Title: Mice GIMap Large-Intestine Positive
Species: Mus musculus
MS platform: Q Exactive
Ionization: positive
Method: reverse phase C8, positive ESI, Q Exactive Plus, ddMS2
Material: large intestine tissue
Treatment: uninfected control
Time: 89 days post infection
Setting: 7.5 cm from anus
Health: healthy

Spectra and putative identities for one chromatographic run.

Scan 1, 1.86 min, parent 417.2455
weak (below 10%)	158.0921 [C6H12N3O2+], 116.0707 [C5H10NO2+], 60.0446 [C2H6NO+], 60.0560, 69.0700 [C5H9+], 156.1130 [C7H14N3O+]
strong (above 10% of base peak)	417.2454 [C17H33N6O6+ (precursor)], 86.0964 [C5H12N+], 70.0652 [C4H8N+], 175.1190 [C6H15N4O2+]
ID: Ion C17H33N6O6+, likely [M+H]+ of C17H32N6O6; structure open. Likely class: Polypeptides.

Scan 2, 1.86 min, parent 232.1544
weak (below 10%)	173.0808 [C8H13O4+ (loss of C3H9N)], 73.0842, 60.0811 [C3H10N+], 70.0652 [C4H8N+], 84.0807 [C5H10N+], 87.0995
strong (above 10% of base peak)	85.0284 [C4H5O2+], 232.1543 [C11H22NO4+ (precursor)], 72.0809 [C4H10N+], 86.0964 [C5H12N+]
ID: [M+H]+ of CAR 4:0, C11H21NO4 (rule-based lipid annotation).

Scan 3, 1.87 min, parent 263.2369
strong (above 10% of base peak)	263.2370 [C18H31O+ (precursor)], 81.0699 [C6H9+], 95.0855 [C7H11+], 67.0544 [C5H7+], 245.2264 [C18H29+ (loss of H2O)], 109.1012 [C8H13+], 93.0699 [C7H9+], 133.1012 [C10H13+], 91.0542 [C7H7+], 79.0543 [C6H7+]
ID: Precursor ion composition C18H31O+; no structure assigned.

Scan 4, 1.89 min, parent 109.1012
weak (below 10%)	79.0542 [C6H7+ (loss of C2H6)], 55.0545 [C4H7+ (loss of C4H6)], 90.9032, 69.0700 [C5H9+ (loss of C3H4)]
strong (above 10% of base peak)	67.0544 [C5H7+ (loss of C3H6)], 81.0336, 109.1012 [C8H13+ (precursor)], 81.0699 [C6H9+ (loss of C2H4)], 53.0390 [C4H5+ (loss of C4H8)]
ID: Ion formula C8H13+; adduct and structure open.

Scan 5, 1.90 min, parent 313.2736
strong (above 10% of base peak)	313.2745 [C19H37O3+ (precursor)], 57.0702 [C4H9+], 95.0856 [C7H11+], 81.0700 [C6H9+], 69.0700 [C5H9+], 71.0856 [C5H11+], 67.0543 [C5H7+], 83.0856 [C6H11+], 55.0545 [C4H7+], 109.1012 [C8H13+]
ID: Level 4: C19H37O3+.

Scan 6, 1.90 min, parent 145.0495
weak (below 10%)	85.0285 [C4H5O2+ (loss of C2H4O2)], 53.0390 [C4H5+ (loss of C2H4O4)], 89.0596 [C4H9O2+ (loss of C2O2)]
strong (above 10% of base peak)	99.0441 [C5H7O2+ (loss of CH2O2)], 71.0492 [C4H7O+ (loss of C2H2O3)], 127.0390 [C6H7O3+ (loss of H2O)], 145.0501 [C6H9O4+ (precursor)], 57.0339 [C3H5O+ (loss of C3H4O3)], 81.0336 [C5H5O+ (loss of CH2O2 + H2O)], 116.9663
ID: Ion formula C6H9O4+; adduct and structure open.

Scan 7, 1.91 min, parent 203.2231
weak (below 10%)	86.0964
strong (above 10% of base peak)	112.1121, 129.1386 [C7H17N2+ (piece *CCCCNCCCN)], 84.0808 [C5H10N+], 72.0809 [C4H10N+], 203.2231 [C10H27N4+ (precursor)], 58.0654 [C3H8N+], 132.1019
ID: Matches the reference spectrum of Spermine. Formula C10H26N4, ion [M+H]+, structure NCCCNCCCCNCCCN. (Organic nitrogen compounds > Organonitrogen compounds)

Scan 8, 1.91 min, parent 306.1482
weak (below 10%)	70.0652 [C4H8N+], 55.0546 [C4H7+], 84.0808 [C5H10N+]
strong (above 10% of base peak)	129.1023 [C6H13N2O+], 72.0809 [C4H10N+], 150.0584 [C5H12NO2S+], 157.0972 [C7H13N2O2+], 104.0529 [C4H10NS+], 133.0318 [C5H9O2S+], 56.0498 [C3H6N+]
ID: Ion C12H24N3O4S+, likely [M+H]+ of C12H23N3O4S; structure open. Likely class: Carboxylic acids and derivatives.
Ranked candidates for C12H23N3O4S [M+H]+: Val-Gly-Met, CSCCC(NC(=O)CNC(=O)C(N)C(C)C)C(=O)O 0.23; Gly-Val-Met, CSCCC(NC(=O)C(NC(=O)CN)C(C)C)C(=O)O 0.10; none of these 0.67

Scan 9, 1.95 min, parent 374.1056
strong (above 10% of base peak)	374.1058 [C13H21NNaO10+ (precursor)], 356.0953 [C13H19NNaO9+ (loss of H2O)], 86.0965 [C5H12N+], 72.0809 [C4H10N+], 84.0808 [C5H10N+], 296.0742 [C11H15NNaO7+ (loss of C2H6O3)], 70.0653 [C4H8N+], 129.1022, 185.1648, 84.0445 [C4H6NO+]
ID: Ion C13H21NNaO10+, likely [M+Na]+ of C13H21NO10; structure open.
Ranked candidates for C13H21NO10 [M+Na]+: N-Acetyl-9-O-acetylneuraminic acid, CC(=O)NC1C(O)CC(O)(C(=O)O)OC1C(O)C(O)COC(C)=O 0.16; CC(=O)NC1C(OC(C)=O)CC(O)(C(=O)O)OC1C(O)C(O)CO 0.14; 7-O-Acetyl-N-acetylneuraminic acid, CC(=O)NC1C(O)CC(O)(C(=O)O)OC1C(OC(C)=O)C(O)CO 0.07; CC(=O)NC1C(O)CC(O)(C(=O)O)OC1C(O)C(CO)OC(C)=O 0.04; none of these 0.59

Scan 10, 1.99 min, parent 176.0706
weak (below 10%)	133.0523, 130.0651 [C9H8N+ (loss of CH2O2)], 120.0808 [C8H10N+ (loss of C2O2)], 106.0652 [C7H8N+ (loss of C3H2O2)]
strong (above 10% of base peak)	134.0600 [C8H8NO+ (loss of C2H2O)], 176.0705 [C10H10NO2+ (precursor)], 148.0757 [C9H10NO+ (loss of CO)], 147.0679 [C9H9NO+•], 146.0600 [C9H8NO+ (loss of CH2O)]
ID: Ion formula C10H10NO2+; adduct and structure open. Likely class: Indoles and derivatives.

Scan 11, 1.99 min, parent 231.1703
weak (below 10%)	231.1705 [C11H23N2O3+ (precursor)]
strong (above 10% of base peak)	72.0808 [C4H10N+], 86.0964 [C5H12N+], 55.0546 [C4H7+]
ID: Ion C11H23N2O3+, likely [M+H]+ of C11H22N2O3; structure open. Likely class: Carboxylic acids and derivatives.
Ranked candidates for C11H22N2O3 [M+H]+: Valylleucine, CC(C)CC(NC(=O)C(N)C(C)C)C(=O)O 0.08; ValylIsoleucine, CCC(C)C(NC(=O)C(N)C(C)C)C(=O)O 0.05; none of these 0.87

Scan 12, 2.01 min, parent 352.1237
strong (above 10% of base peak)	274.0922 [C11H16NO7+ (loss of C2H6O3)], 121.0284 [C7H5O2+], 84.0444 [C4H6NO+], 120.0808, 167.0340 [C8H7O4+], 151.0388 [C8H7O3+], 60.0447 [C2H6NO+], 197.0445, 84.0808, 334.1133 [C13H20NO9+ (loss of H2O)]
ID: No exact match. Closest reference: Aceneuramic acid, CC(=O)NC(C(O)CC(=O)C(=O)O)C(O)C(O)C(O)CO ([M+H]+ 310.1133), shifted by +42.0106 (+C2H2O). Formula C13H21NO10, [M+H]+. Likely change: an acetyl group added. Treat the relationship as a lead only.

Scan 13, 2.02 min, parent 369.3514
strong (above 10% of base peak)	369.3512 [C27H45+ (precursor)], 147.1168 [C11H15+], 95.0855 [C7H11+], 81.0699 [C6H9+], 109.1012 [C8H13+], 161.1325 [C12H17+], 105.0700 [C8H9+], 135.1168 [C10H15+], 119.0855 [C9H11+], 67.0544 [C5H7+]
ID: The ion is best explained as C27H45+.

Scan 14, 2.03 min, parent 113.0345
weak (below 10%)	95.0241 [C4H3N2O+ (loss of H2O)], 70.0651, 67.0544, 96.0444, 53.0026 [C3HO+ (loss of CH4N2O)], 84.0150
strong (above 10% of base peak)	113.0345 [C4H5N2O2+ (precursor)], 70.0288 [C3H4NO+ (loss of HNCO)], 69.0336, 96.0080 [C4H2NO2+ (loss of NH3)]
ID: Ion formula C4H5N2O2+; adduct and structure open. Likely class: Diazines.

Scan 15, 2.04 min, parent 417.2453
weak (below 10%)	158.0924 [C6H12N3O2+], 69.0700 [C5H9+], 60.0559, 60.0448 [C2H6NO+], 271.1769 [C12H23N4O3+]
strong (above 10% of base peak)	417.2455 [C17H33N6O6+ (precursor)], 86.0964 [C5H12N+], 70.0652 [C4H8N+], 175.1190 [C6H15N4O2+], 116.0706 [C5H10NO2+]
ID: Ion C17H33N6O6+, likely [M+H]+ of C17H32N6O6; structure open. Likely class: Polypeptides.

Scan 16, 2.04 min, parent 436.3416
weak (below 10%)	57.0702 [C4H9+], 70.0653, 84.0443, 129.1019
strong (above 10% of base peak)	149.0234 [C8H5O3+], 71.0858 [C5H11+], 167.0342 [C8H7O4+], 84.0809
ID: Ion C26H46NO4+, likely [M+NH4]+ of C26H42O4; structure open. Likely class: Benzene and substituted derivatives.

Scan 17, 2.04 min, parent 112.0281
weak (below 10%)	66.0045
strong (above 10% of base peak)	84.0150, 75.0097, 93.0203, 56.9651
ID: Not annotated.

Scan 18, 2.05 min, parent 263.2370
strong (above 10% of base peak)	263.2370 [C18H31O+ (precursor)], 81.0699 [C6H9+], 95.0855 [C7H11+], 67.0544 [C5H7+], 245.2264 [C18H29+ (loss of H2O)], 109.1012 [C8H13+], 93.0699 [C7H9+], 91.0542 [C7H7+], 133.1012 [C10H13+], 121.1012 [C9H13+]
ID: The ion is best explained as C18H31O+.

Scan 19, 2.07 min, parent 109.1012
weak (below 10%)	55.0546 [C4H7+ (loss of C4H6)], 90.9030, 82.0652
strong (above 10% of base peak)	67.0544 [C5H7+ (loss of C3H6)], 81.0336, 109.1012 [C8H13+ (precursor)], 81.0699 [C6H9+ (loss of C2H4)], 53.0390 [C4H5+ (loss of C4H8)], 79.0543 [C6H7+ (loss of C2H6)]
ID: Ion formula C8H13+; adduct and structure open.

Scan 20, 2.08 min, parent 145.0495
weak (below 10%)	55.0181 [C3H3O+ (loss of C3H6O3)]
strong (above 10% of base peak)	99.0441 [C5H7O2+ (loss of CH2O2)], 71.0492 [C4H7O+ (loss of C2H2O3)], 127.0390 [C6H7O3+ (loss of H2O)], 57.0338 [C3H5O+ (loss of C3H4O3)], 81.0336 [C5H5O+ (loss of CH2O2 + H2O)], 145.0498 [C6H9O4+ (precursor)], 116.9662, 53.0389 [C4H5+ (loss of C2H4O4)], 85.0284 [C4H5O2+ (loss of C2H4O2)]
ID: Ion formula C6H9O4+; adduct and structure open.

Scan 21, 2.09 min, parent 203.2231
weak (below 10%)	132.1019, 86.0964
strong (above 10% of base peak)	112.1120, 129.1385 [C7H17N2+ (piece *CCCCNCCCN)], 84.0808 [C5H10N+], 203.2230 [C10H27N4+ (precursor)], 72.0808 [C4H10N+], 58.0654 [C3H8N+]
ID: Level 2: Spermine | C10H26N4 | [M+H]+ | NCCCNCCCCNCCCN. Compound class: Organic nitrogen compounds / Organonitrogen compounds.

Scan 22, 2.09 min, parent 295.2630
strong (above 10% of base peak)	69.0700 [C5H9+], 81.0699 [C6H9+], 263.2370 [C18H31O+ (loss of CH4O)], 95.0855 [C7H11+], 245.2264 [C18H29+ (loss of CH6O2)], 83.0855 [C6H11+], 67.0543 [C5H7+], 55.0546 [C4H7+], 97.1012 [C7H13+], 109.1012 [C8H13+]
ID: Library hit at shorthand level: FA 18:1;O methyl ester | C19H36O3 | [M+H-H2O]+. Class: fatty acid ester.

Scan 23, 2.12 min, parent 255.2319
strong (above 10% of base peak)	69.0700 [C5H9+], 57.0702 [C4H9+], 55.0546 [C4H7+], 83.0855 [C6H11+], 81.0699 [C6H9+], 219.2107 [C16H27+ (loss of 2 H2O)], 95.0855 [C7H11+], 97.1012 [C7H13+], 93.0698 [C7H9+], 71.0855 [C5H11+]
ID: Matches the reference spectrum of 16-hydroxypalmitic acid. Formula C16H32O3, ion [M+H-H2O]+, structure O=C(O)CCCCCCCCCCCCCCCO. Chain isomers are possible. (Lipids and lipid-like molecules > Fatty Acyls)

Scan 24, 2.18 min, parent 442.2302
weak (below 10%)	327.1666 [C14H23N4O5+], 84.0445 [C4H6NO+], 101.0710 [C4H9N2O+], 131.0815 [C5H11N2O2+], 187.1077 [C8H15N2O3+]
strong (above 10% of base peak)	70.0652 [C4H8N+], 284.1604 [C13H22N3O4+], 169.0973 [C8H13N2O2+], 116.0707 [C5H10NO2+], 141.1023 [C7H13N2O+]
ID: Ion C19H32N5O7+, likely [M+H]+ of C19H31N5O7; structure open. Likely class: Polypeptides.
Ranked candidates for C19H31N5O7 [M+H]+: CC(NC(=O)C1CCCN1C(=O)C(C)NC(=O)C(N)CO)C(=O)N1CCCC1C(=O)O (in silico) 0.18; none of these 0.82

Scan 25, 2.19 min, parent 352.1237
strong (above 10% of base peak)	274.0922 [C11H16NO7+ (loss of C2H6O3)], 121.0284 [C7H5O2+], 120.0808, 84.0444 [C4H6NO+], 167.0338 [C8H7O4+], 179.0340 [C9H7O4+], 334.1137 [C13H20NO9+ (loss of H2O)], 60.0447 [C2H6NO+], 151.0391 [C8H7O3+], 197.0446
ID: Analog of Aceneuramic acid (CC(=O)NC(C(O)CC(=O)C(=O)O)C(O)C(O)C(O)CO); mass difference +42.0106, +C2H2O. Likely C13H21NO10, observed as [M+H]+. Likely change: an acetyl group added. The scaffold is a hypothesis.

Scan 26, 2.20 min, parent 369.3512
strong (above 10% of base peak)	369.3512 [C27H45+ (precursor)], 147.1168 [C11H15+], 81.0699 [C6H9+], 95.0855 [C7H11+], 109.1012 [C8H13+], 161.1324 [C12H17+], 135.1168 [C10H15+], 105.0699 [C8H9+], 93.0699 [C7H9+], 69.0700 [C5H9+]
ID: Level 4: C27H45+.

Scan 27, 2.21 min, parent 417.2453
weak (below 10%)	158.0925 [C6H12N3O2+], 60.0447 [C2H6NO+], 69.0700 [C5H9+], 60.0559, 156.1134 [C7H14N3O+]
strong (above 10% of base peak)	417.2456 [C17H33N6O6+ (precursor)], 86.0964 [C5H12N+], 70.0652 [C4H8N+], 175.1190 [C6H15N4O2+], 116.0706 [C5H10NO2+]
ID: Ion C17H33N6O6+, likely [M+H]+ of C17H32N6O6; structure open. Likely class: Polypeptides.

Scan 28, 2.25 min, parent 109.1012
weak (below 10%)	55.0545 [C4H7+ (loss of C4H6)], 82.0653
strong (above 10% of base peak)	67.0544 [C5H7+ (loss of C3H6)], 109.1012 [C8H13+ (precursor)], 81.0335, 81.0699 [C6H9+ (loss of C2H4)], 53.0390 [C4H5+ (loss of C4H8)], 79.0543 [C6H7+ (loss of C2H6)]
ID: Ion formula C8H13+; adduct and structure open.

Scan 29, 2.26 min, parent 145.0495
weak (below 10%)	53.0390 [C4H5+ (loss of C2H4O4)]
strong (above 10% of base peak)	99.0441 [C5H7O2+ (loss of CH2O2)], 71.0492 [C4H7O+ (loss of C2H2O3)], 57.0338 [C3H5O+ (loss of C3H4O3)], 122.0192, 89.0598 [C4H9O2+ (loss of C2O2)], 127.0390 [C6H7O3+ (loss of H2O)], 121.9661, 145.0497 [C6H9O4+ (precursor)], 81.0336 [C5H5O+ (loss of CH2O2 + H2O)]
ID: Ion formula C6H9O4+; adduct and structure open.

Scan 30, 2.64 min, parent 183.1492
weak (below 10%)	83.0490 [C5H7O+], 55.0545 [C4H7+], 156.1381 [C9H18NO+ (loss of HCN)]
strong (above 10% of base peak)	72.0807 [C4H10N+], 100.0755 [C5H10NO+ (loss of C5H9N)], 57.0701 [C4H9+]
ID: Ion formula C10H19N2O+; adduct and structure open.
